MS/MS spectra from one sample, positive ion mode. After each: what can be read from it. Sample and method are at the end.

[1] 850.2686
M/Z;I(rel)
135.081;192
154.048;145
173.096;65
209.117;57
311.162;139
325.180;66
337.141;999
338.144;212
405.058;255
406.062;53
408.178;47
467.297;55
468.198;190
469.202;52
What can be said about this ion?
Unknown. RT = 12.1 min

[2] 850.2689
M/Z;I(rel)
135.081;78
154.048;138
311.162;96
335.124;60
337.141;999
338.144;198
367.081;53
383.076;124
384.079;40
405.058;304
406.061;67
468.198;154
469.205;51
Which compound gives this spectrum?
No confident match or formula. RT = 12.3 min

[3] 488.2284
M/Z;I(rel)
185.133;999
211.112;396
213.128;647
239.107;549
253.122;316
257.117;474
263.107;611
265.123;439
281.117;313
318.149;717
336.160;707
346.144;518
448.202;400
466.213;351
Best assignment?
Likely formula C26H33NO8 ([M+H]+, ion C26H34NO8+). RT = 12.2 min.
Annotated peaks: 346.144 = C19H22O6+•; 336.160 = C21H22NO3+; 281.117 = C18H17O3+; 265.123 = C18H17O2+; 263.107 = C18H15O2+; 239.107 = C16H15O2+; 213.128 = C15H17O+; 211.112 = C15H15O+; 185.133 = C14H17+

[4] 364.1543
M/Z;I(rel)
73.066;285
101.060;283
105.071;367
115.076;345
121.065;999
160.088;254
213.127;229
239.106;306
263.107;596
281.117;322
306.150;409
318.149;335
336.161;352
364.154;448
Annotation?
The ion is C22H22NO4+. RT = 11.7 min.
Annotated peaks: 364.154 = C22H22NO4+ precursor; 336.161 = C21H22NO3+; 318.149 = C21H20NO2+; 306.150 = C20H20NO2+; 281.117 = C18H17O3+; 263.107 = C18H15O2+; 160.088 = C11H12O+•; 121.065 = C8H9O+; 115.076 = C6H11O2+; 105.071 = C8H9+; 101.060 = C5H9O2+; 73.066 = C4H9O+

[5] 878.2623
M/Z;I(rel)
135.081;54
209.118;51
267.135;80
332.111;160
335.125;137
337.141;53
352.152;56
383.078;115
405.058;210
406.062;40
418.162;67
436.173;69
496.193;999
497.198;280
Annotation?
Not annotated. RT = 11.6 min

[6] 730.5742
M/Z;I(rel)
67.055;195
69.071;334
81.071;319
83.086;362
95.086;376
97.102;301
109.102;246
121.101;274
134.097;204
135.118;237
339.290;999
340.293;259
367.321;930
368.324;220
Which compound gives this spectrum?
The ion is C41H81NO7P+. Class: Glycerophospholipids. RT = 12.0 min.
Annotated peaks: 367.321 = C23H43O3+; 339.290 = C21H39O3+; 135.118 = C10H15+; 134.097 = C9H12N+; 121.101 = C9H13+; 109.102 = C8H13+; 97.102 = C7H13+; 95.086 = C7H11+; 83.086 = C6H11+; 81.071 = C6H9+; 69.071 = C5H9+; 67.055 = C5H7+

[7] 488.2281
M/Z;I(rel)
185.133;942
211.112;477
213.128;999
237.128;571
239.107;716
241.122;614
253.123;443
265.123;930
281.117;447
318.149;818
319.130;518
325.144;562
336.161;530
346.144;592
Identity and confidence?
Likely formula C26H33NO8 ([M+H]+, ion C26H34NO8+). RT = 12.1 min.
Annotated peaks: 336.161 = C21H22NO3+; 325.144 = C20H21O4+; 318.149 = C18H22O5+•; 281.117 = C18H17O3+; 265.123 = C18H17O2+; 253.123 = C17H17O2+; 241.122 = C16H17O2+; 239.107 = C16H15O2+; 237.128 = C17H17O+; 213.128 = C15H17O+; 211.112 = C15H15O+; 185.133 = C14H17+

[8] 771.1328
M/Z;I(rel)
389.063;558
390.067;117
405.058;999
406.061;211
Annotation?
Unassigned. RT = 12.3 min

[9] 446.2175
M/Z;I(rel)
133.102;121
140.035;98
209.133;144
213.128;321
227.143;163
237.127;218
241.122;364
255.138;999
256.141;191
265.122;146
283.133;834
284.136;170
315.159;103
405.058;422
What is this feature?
The ion is C24H32NO7+. RT = 12.2 min.
Annotated peaks: 315.159 = C19H23O4+; 283.133 = C18H19O3+; 265.122 = C18H17O2+; 255.138 = C17H19O2+; 241.122 = C16H17O2+; 237.127 = C17H17O+; 227.143 = C16H19O+; 213.128 = C15H17O+; 209.133 = C16H17+; 140.035 = C6H6NO3+; 133.102 = C10H13+

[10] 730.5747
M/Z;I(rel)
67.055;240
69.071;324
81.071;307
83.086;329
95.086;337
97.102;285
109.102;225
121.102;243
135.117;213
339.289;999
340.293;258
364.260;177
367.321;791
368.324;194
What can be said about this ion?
The ion is C41H81NO7P+. Class: Glycerophospholipids. RT = 12.3 min.
Annotated peaks: 367.321 = C23H43O3+; 339.289 = C21H39O3+; 135.117 = C10H15+; 121.102 = C9H13+; 109.102 = C8H13+; 97.102 = C7H13+; 95.086 = C7H11+; 83.086 = C6H11+; 81.071 = C6H9+; 69.071 = C5H9+; 67.055 = C5H7+

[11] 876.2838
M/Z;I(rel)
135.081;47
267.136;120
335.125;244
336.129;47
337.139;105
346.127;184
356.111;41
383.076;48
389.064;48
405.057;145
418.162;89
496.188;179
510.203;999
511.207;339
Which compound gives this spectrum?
Not annotated. RT = 12.2 min

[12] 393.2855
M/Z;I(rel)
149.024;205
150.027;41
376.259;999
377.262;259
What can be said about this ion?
Tentative composition C21H37N4O3+. RT = 11.8 min.
Annotated peaks: 376.259 = C21H34N3O3+; 149.024 = C8H5O3+
Structure candidates for C21H33N3O3 [M+NH4]+, most likely first: 0.25 CC(C)(C)C(=O)Nc1cc(NC(=O)C(C)(C)C)cc(NC(=O)C(C)(C)C)c1; 0.75 other

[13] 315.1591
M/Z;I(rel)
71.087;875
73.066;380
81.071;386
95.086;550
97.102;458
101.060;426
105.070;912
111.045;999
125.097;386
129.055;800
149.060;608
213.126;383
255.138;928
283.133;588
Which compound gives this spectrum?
The ion is C19H23O4+. RT = 12.3 min.
Annotated peaks: 283.133 = C18H19O3+; 255.138 = C17H19O2+; 149.060 = C9H9O2+; 129.055 = C6H9O3+; 125.097 = C8H13O+; 111.045 = C6H7O2+; 105.070 = C8H9+; 101.060 = C5H9O2+; 97.102 = C7H13+; 95.086 = C7H11+; 81.071 = C6H9+; 73.066 = C4H9O+; 71.087 = C5H11+

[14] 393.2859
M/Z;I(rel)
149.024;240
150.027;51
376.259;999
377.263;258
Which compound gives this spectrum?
Tentative composition C21H37N4O3+. RT = 12.3 min.
Annotated peaks: 376.259 = C21H34N3O3+; 149.024 = C8H5O3+
Structure candidates for C21H33N3O3 [M+NH4]+, most likely first: 0.25 CC(C)(C)C(=O)Nc1cc(NC(=O)C(C)(C)C)cc(NC(=O)C(C)(C)C)c1; 0.75 other

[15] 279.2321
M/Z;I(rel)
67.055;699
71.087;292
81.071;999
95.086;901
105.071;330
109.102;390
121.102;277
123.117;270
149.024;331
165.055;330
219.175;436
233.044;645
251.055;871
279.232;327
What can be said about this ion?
The ion is C18H31O2+. RT = 12.3 min.
Annotated peaks: 279.232 = C18H31O2+ precursor; 219.175 = C15H23O+; 123.117 = C9H15+; 121.102 = C9H13+; 109.102 = C8H13+; 105.071 = C8H9+; 95.086 = C7H11+; 81.071 = C6H9+; 71.087 = C5H11+; 67.055 = C5H7+

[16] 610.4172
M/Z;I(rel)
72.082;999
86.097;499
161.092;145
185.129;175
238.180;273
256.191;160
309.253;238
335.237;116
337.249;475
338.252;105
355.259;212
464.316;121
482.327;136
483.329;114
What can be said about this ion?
Likely formula C31H55N5O7 ([M+H]+, ion C31H56N5O7+). Class: Peptidomimetics. RT = 11.6 min.
Annotated peaks: 309.253 = C16H31N5O+•; 185.129 = C9H17N2O2+; 161.092 = C6H13N2O3+; 86.097 = C5H12N+; 72.082 = C4H10N+

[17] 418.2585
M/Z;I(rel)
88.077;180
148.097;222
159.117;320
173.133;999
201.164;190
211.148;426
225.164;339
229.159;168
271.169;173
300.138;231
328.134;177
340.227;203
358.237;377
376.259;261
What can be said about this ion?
The ion is C24H36NO5+. RT = 11.9 min.
Annotated peaks: 358.237 = C22H32NO3+; 340.227 = C22H30NO2+; 300.138 = C18H20O4+•; 229.159 = C16H21O+; 225.164 = C17H21+; 211.148 = C16H19+; 201.164 = C15H21+; 173.133 = C13H17+; 159.117 = C12H15+; 148.097 = C6H14NO3+; 88.077 = C4H10NO+

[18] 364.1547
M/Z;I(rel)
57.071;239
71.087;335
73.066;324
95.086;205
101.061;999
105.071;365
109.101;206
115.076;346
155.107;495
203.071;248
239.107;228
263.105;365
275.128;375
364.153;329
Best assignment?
Tentative composition C22H22NO4+. Possibly formed in the source. RT = 12.2 min.
Annotated peaks: 364.153 = C22H22NO4+ precursor; 275.128 = C16H19O4+; 239.107 = C16H15O2+; 203.071 = C12H11O3+; 155.107 = C9H15O2+; 115.076 = C6H11O2+; 109.101 = C8H13+; 105.071 = C8H9+; 101.061 = C5H9O2+; 95.086 = C7H11+; 73.066 = C4H9O+; 71.087 = C5H11+; 57.071 = C4H9+

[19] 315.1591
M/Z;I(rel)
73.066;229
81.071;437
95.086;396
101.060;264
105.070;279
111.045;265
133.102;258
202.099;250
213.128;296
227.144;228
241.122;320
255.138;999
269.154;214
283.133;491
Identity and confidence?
The ion is C19H23O4+. RT = 12.1 min.
Annotated peaks: 283.133 = C18H19O3+; 269.154 = C18H21O2+; 255.138 = C17H19O2+; 241.122 = C16H17O2+; 227.144 = C16H19O+; 213.128 = C15H17O+; 202.099 = C13H14O2+•; 133.102 = C10H13+; 111.045 = C6H7O2+; 105.070 = C8H9+; 101.060 = C5H9O2+; 95.086 = C7H11+; 81.071 = C6H9+; 73.066 = C4H9O+

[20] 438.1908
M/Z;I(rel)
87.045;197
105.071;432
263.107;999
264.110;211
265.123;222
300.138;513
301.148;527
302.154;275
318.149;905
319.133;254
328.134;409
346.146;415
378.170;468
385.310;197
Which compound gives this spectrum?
Likely formula C25H27NO6 ([M+H]+, ion C25H28NO6+). RT = 11.9 min.
Annotated peaks: 378.170 = C23H24NO4+; 346.146 = C22H20NO3+; 328.134 = C22H18NO2+; 319.133 = C21H19O3+; 318.149 = C21H20NO2+; 302.154 = C21H20NO+; 301.148 = C21H19NO+•; 300.138 = C21H18NO+; 265.123 = C18H17O2+; 263.107 = C18H15O2+; 105.071 = C8H9+; 87.045 = C4H7O2+

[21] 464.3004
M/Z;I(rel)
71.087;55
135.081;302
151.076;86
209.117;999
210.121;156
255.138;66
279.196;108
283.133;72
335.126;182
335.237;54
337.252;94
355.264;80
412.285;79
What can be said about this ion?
Likely formula C26H38O6 ([M+NH4]+, ion C26H42NO6+). Class: Benzene and substituted derivatives. RT = 11.7 min.
Annotated peaks: 355.264 = C24H35O2+; 337.252 = C24H33O+; 335.237 = C24H31O+; 279.196 = C17H27O3+; 255.138 = C17H19O2+; 209.117 = C12H17O3+; 151.076 = C9H11O2+; 135.081 = C9H11O+; 71.087 = C5H11+

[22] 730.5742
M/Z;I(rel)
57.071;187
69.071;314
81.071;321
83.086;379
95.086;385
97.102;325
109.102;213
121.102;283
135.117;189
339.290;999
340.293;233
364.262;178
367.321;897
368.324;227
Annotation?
The ion is C41H81NO7P+. Class: Glycerophospholipids. RT = 11.8 min.
Annotated peaks: 367.321 = C23H43O3+; 364.262 = C18H39NO4P+; 339.290 = C21H39O3+; 135.117 = C10H15+; 121.102 = C9H13+; 109.102 = C8H13+; 97.102 = C7H13+; 95.086 = C7H11+; 83.086 = C6H11+; 81.071 = C6H9+; 69.071 = C5H9+; 57.071 = C4H9+

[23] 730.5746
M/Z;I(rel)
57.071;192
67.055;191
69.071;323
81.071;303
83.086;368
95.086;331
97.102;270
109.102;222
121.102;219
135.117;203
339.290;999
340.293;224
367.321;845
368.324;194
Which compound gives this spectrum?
The ion is C41H81NO7P+. Class: Glycerophospholipids. RT = 12.1 min.
Annotated peaks: 367.321 = C23H43O3+; 339.290 = C21H39O3+; 135.117 = C10H15+; 121.102 = C9H13+; 109.102 = C8H13+; 97.102 = C7H13+; 95.086 = C7H11+; 83.086 = C6H11+; 81.071 = C6H9+; 69.071 = C5H9+; 67.055 = C5H7+; 57.071 = C4H9+

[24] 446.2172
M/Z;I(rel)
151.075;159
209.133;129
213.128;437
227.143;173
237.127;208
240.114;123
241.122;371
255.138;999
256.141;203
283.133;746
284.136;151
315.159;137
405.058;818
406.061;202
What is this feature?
The ion is C24H32NO7+. RT = 11.9 min.
Annotated peaks: 315.159 = C19H23O4+; 283.133 = C18H19O3+; 255.138 = C17H19O2+; 241.122 = C16H17O2+; 237.127 = C17H17O+; 227.143 = C16H19O+; 213.128 = C15H17O+; 209.133 = C16H17+; 151.075 = C9H11O2+

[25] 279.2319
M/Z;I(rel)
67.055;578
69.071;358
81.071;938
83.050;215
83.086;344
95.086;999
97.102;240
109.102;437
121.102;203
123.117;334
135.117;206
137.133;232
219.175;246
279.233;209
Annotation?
The ion is C18H31O2+. Class: Fatty Acyls. RT = 11.9 min.
Annotated peaks: 279.233 = C18H31O2+ precursor; 219.175 = C15H23O+; 137.133 = C10H17+; 135.117 = C10H15+; 123.117 = C9H15+; 121.102 = C9H13+; 109.102 = C8H13+; 97.102 = C7H13+; 95.086 = C7H11+; 83.086 = C6H11+; 83.050 = C5H7O+; 81.071 = C6H9+; 69.071 = C5H9+; 67.055 = C5H7+

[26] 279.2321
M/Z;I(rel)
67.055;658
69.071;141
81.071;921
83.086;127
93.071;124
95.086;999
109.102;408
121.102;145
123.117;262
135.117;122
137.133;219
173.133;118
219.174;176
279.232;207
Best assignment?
The ion is C18H31O2+. Class: Fatty Acyls. RT = 12.4 min.
Annotated peaks: 279.232 = C18H31O2+ precursor; 219.174 = C15H23O+; 137.133 = C10H17+; 135.117 = C10H15+; 123.117 = C9H15+; 121.102 = C9H13+; 109.102 = C8H13+; 95.086 = C7H11+; 93.071 = C7H9+; 83.086 = C6H11+; 81.071 = C6H9+; 69.071 = C5H9+; 67.055 = C5H7+

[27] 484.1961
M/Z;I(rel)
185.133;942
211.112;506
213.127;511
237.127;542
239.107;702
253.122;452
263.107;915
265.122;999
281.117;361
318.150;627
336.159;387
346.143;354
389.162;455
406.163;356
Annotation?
The ion is C26H30NO8+. RT = 11.5 min.
Annotated peaks: 406.163 = C21H26O8+•; 389.162 = C21H25O7+; 346.143 = C19H22O6+•; 336.159 = C18H24O6+•; 318.150 = C21H20NO2+; 265.122 = C18H17O2+; 263.107 = C18H15O2+; 253.122 = C17H17O2+; 239.107 = C16H15O2+; 237.127 = C17H17O+; 213.127 = C15H17O+; 211.112 = C15H15O+; 185.133 = C14H17+

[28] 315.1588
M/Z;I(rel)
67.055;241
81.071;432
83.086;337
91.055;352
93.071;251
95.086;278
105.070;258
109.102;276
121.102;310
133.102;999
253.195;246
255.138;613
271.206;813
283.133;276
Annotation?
The ion is C19H23O4+. RT = 11.7 min.
Annotated peaks: 283.133 = C18H19O3+; 255.138 = C17H19O2+; 133.102 = C10H13+; 121.102 = C9H13+; 109.102 = C8H13+; 105.070 = C8H9+; 95.086 = C7H11+; 93.071 = C7H9+; 91.055 = C7H7+; 83.086 = C6H11+; 81.071 = C6H9+; 67.055 = C5H7+

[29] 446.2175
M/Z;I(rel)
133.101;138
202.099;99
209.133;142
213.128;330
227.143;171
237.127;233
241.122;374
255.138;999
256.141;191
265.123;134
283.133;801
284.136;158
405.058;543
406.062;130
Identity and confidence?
The ion is C24H32NO7+. RT = 12.4 min.
Annotated peaks: 283.133 = C18H19O3+; 265.123 = C18H17O2+; 255.138 = C17H19O2+; 241.122 = C16H17O2+; 237.127 = C17H17O+; 227.143 = C16H19O+; 213.128 = C15H17O+; 209.133 = C16H17+; 133.101 = C10H13+

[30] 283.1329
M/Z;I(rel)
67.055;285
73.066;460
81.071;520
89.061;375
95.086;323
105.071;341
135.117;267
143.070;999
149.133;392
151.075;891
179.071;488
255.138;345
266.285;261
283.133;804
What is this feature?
The ion is C18H19O3+. Possibly formed in the source. RT = 12.1 min.
Annotated peaks: 283.133 = C18H19O3+ precursor; 255.138 = C17H19O2+; 179.071 = C10H11O3+; 151.075 = C9H11O2+; 143.070 = C7H11O3+; 135.117 = C10H15+; 105.071 = C8H9+; 95.086 = C7H11+; 81.071 = C6H9+; 73.066 = C4H9O+; 67.055 = C5H7+

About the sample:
Source: Fusarium fujikuroi
Mass spectrometer: Q Exactive
Sample: material: culture extract; treatment: conditioned medium of R. solanacearum ΔrmyA mutant (no ralsolamycin); medium: low-nitrogen ICI medium (6 mM NH4NO3)
Project: Fusarium
